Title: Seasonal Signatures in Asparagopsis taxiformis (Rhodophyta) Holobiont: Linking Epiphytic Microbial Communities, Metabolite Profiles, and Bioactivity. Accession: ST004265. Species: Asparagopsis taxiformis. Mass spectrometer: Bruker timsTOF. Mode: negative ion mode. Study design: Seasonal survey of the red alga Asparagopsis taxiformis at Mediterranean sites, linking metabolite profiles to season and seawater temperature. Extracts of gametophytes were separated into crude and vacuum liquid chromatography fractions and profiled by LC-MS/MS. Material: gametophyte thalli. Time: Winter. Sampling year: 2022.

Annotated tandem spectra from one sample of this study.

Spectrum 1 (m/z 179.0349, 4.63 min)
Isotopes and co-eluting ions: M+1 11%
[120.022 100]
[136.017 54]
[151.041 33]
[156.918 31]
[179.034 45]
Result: Likely formula C9H8O4 ([M-H]-, ion C9H7O4-). Estimated probability 0.97.
Ranked candidates for C9H8O4 [M-H]-: 4-Hydroxyphenylpyruvate, O=C(O)C(=O)Cc1ccc(O)cc1: 22%; 3-hydroxy-5-methoxy-3H-2-benzofuran-1-one, COc1ccc2c(c1)C(O)OC2=O: 6%; other: 72%
Peaks: 120.022: C7H4O2-•; 136.017: C7H4O3-•; 179.034: C9H7O4- precursor

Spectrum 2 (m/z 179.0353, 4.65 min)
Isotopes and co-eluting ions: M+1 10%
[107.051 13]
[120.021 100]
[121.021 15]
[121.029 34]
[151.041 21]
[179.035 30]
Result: Likely formula C9H8O4 ([M-H]-, ion C9H7O4-). Estimated probability 0.99.
Ranked candidates for C9H8O4 [M-H]-: 4-Hydroxyphenylpyruvate, O=C(O)C(=O)Cc1ccc(O)cc1: 16%; methyl 4-hydroxy-3-oxocyclohepta-1,4,6-triene-1-carboxylate, COC(=O)c1cccc(O)c(=O)c1: 10%; methyl 3-formyl-4-hydroxybenzoate, COC(=O)c1ccc(O)c(C=O)c1: 9%; methyl 4-formyl-3-hydroxybenzoate, COC(=O)c1ccc(C=O)c(O)c1: 6%; methyl 4-methyl-3,6-dioxocyclohexa-1,4-diene-1-carboxylate, COC(=O)C1=CC(=O)C(C)=CC1=O: 5%; other: 54%
Peaks: 107.051: C7H7O- loss of C2O3; 120.021: C7H4O2-•; 121.029: C7H5O2- loss of C2H2O2; 151.041: C8H7O3- loss of CO; 179.035: C9H7O4- precursor

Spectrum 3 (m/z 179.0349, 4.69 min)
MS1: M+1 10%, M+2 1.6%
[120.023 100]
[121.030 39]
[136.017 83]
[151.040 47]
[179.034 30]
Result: Likely formula C9H8O4 ([M-H]-, ion C9H7O4-). Estimated probability 0.96.
Ranked candidates for C9H8O4 [M-H]-: 4-Hydroxyphenylpyruvate, O=C(O)C(=O)Cc1ccc(O)cc1: 22%; 3-hydroxy-5-methoxy-3H-2-benzofuran-1-one, COc1ccc2c(c1)C(O)OC2=O: 6%; other: 72%
Peaks: 120.023: C7H4O2-•; 121.030: C7H5O2- loss of C2H2O2; 136.017: C7H4O3-•; 151.040: C8H7O3- loss of CO; 179.034: C9H7O4- precursor

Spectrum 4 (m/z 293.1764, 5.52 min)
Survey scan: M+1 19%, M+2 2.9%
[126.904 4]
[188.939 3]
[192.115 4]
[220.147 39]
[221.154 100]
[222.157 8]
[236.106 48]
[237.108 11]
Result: Ion formula C17H25O4-; adduct and structure open. Estimated probability 1.00.
Peaks: 220.147: C14H20O2-•; 221.154: C14H21O2- loss of C3H4O2; 236.106: C13H16O4-•

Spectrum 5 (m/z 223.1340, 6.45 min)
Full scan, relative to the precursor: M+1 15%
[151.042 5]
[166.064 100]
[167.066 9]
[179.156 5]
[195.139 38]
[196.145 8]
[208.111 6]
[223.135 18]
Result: Likely formula C13H20O3 ([M-H]-, ion C13H19O3-). Estimated probability 0.98.
Peaks: 166.064: C9H10O3-•; 195.139: C12H19O2- loss of CO; 223.135: C13H19O3- precursor

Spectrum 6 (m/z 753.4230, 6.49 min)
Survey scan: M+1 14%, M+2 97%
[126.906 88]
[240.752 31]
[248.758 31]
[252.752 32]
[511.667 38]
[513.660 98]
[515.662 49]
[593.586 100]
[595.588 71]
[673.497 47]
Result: No confident match or formula.

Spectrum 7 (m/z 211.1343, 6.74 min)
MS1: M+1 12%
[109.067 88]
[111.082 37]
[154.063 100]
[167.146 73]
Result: Likely formula C12H20O3 ([M-H]-, ion C12H19O3-). Estimated probability 0.99.
Ranked candidates for C12H20O3 [M-H]-: 2-tert-butyl-5,5-dimethyl-4-oxohex-2-enoic acid, CC(C)(C)C(=O)C=C(C(=O)O)C(C)(C)C: 6%; 3,3-bis(2-methylpropyl)oxolane-2,5-dione, CC(C)CC1(CC(C)C)CC(=O)OC1=O: 6%; 3,5-ditert-butyl-5-hydroxyfuran-2-one, CC(C)(C)C1=CC(O)(C(C)(C)C)OC1=O: 6%; 3,4-ditert-butyloxolane-2,5-dione, CC(C)(C)C1C(=O)OC(=O)C1C(C)(C)C: 3%; other: 79%
Peaks: 109.067: C7H9O-; 111.082: C7H11O-; 154.063: C8H10O3-•

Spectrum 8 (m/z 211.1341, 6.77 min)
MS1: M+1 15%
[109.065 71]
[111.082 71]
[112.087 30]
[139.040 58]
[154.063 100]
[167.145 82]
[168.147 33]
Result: Likely formula C12H20O3 ([M-H]-, ion C12H19O3-). Estimated probability 0.97.
Ranked candidates for C12H20O3 [M-H]-: 2-tert-butyl-5,5-dimethyl-4-oxohex-2-enoic acid, CC(C)(C)C(=O)C=C(C(=O)O)C(C)(C)C: 6%; 3,3-bis(2-methylpropyl)oxolane-2,5-dione, CC(C)CC1(CC(C)C)CC(=O)OC1=O: 6%; 3,5-ditert-butyl-5-hydroxyfuran-2-one, CC(C)(C)C1=CC(O)(C(C)(C)C)OC1=O: 6%; 3,4-ditert-butyloxolane-2,5-dione, CC(C)(C)C1C(=O)OC(=O)C1C(C)(C)C: 3%; other: 79%
Peaks: 109.065: C7H9O-; 111.082: C7H11O-; 139.040: C7H7O3- loss of C5H12; 154.063: C8H10O3-•; 167.145: C11H19O- loss of CO2

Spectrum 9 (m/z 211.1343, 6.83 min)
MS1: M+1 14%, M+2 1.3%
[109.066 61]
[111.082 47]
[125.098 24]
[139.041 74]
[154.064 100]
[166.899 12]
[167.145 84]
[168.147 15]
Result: Likely formula C12H20O3 ([M-H]-, ion C12H19O3-). Estimated probability 0.98.
Ranked candidates for C12H20O3 [M-H]-: 2-tert-butyl-5,5-dimethyl-4-oxohex-2-enoic acid, CC(C)(C)C(=O)C=C(C(=O)O)C(C)(C)C: 6%; 3,3-bis(2-methylpropyl)oxolane-2,5-dione, CC(C)CC1(CC(C)C)CC(=O)OC1=O: 6%; 3,5-ditert-butyl-5-hydroxyfuran-2-one, CC(C)(C)C1=CC(O)(C(C)(C)C)OC1=O: 6%; 3,4-ditert-butyloxolane-2,5-dione, CC(C)(C)C1C(=O)OC(=O)C1C(C)(C)C: 3%; other: 79%
Peaks: 109.066: C7H9O-; 111.082: C7H11O-; 125.098: C8H13O- loss of C4H6O2; 139.041: C7H7O3- loss of C5H12; 154.064: C8H10O3-•; 167.145: C11H19O- loss of CO2
